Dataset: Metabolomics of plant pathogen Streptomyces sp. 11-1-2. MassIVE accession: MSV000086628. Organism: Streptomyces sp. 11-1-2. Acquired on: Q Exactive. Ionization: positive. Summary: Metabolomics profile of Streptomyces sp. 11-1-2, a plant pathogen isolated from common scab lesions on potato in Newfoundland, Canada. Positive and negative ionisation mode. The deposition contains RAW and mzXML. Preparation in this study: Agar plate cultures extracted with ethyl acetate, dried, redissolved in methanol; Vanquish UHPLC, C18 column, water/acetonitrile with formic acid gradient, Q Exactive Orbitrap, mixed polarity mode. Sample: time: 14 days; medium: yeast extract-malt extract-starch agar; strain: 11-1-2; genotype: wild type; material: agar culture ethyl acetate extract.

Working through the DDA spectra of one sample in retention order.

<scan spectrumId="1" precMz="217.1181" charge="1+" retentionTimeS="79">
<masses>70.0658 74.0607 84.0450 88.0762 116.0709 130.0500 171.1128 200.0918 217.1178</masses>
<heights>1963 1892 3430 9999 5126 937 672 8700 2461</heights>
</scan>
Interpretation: Composition C9H17N2O4+; not identified further. Class: Carboxylic acids and derivatives.
Assigned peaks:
  m/z 217.1178 C9H17N2O4+ precursor
  m/z 200.0918 C9H14NO4+ (NH3 lost)
  m/z 171.1128 C8H15N2O2+ (CH2O2 lost)
  m/z 130.0500 C5H8NO3+ (C4H9NO lost)
  m/z 116.0709 C5H10NO2+ (C4H7NO2 lost)
  m/z 88.0762 C4H10NO+ (C5H7NO3 lost)
  m/z 84.0450 C4H6NO+ (C5H11NO3 lost)
  m/z 74.0607 C3H8NO+ (C6H9NO3 lost)
  m/z 70.0658 C4H8N+ (C5H9NO4 lost)

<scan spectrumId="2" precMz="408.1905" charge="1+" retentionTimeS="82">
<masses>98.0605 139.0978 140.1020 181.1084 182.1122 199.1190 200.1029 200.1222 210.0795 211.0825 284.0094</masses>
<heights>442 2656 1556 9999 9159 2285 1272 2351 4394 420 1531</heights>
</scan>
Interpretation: No annotation.

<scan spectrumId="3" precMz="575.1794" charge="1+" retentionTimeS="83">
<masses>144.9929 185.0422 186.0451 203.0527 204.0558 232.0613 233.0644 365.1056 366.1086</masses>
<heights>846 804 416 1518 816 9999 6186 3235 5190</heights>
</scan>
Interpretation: Unassigned.
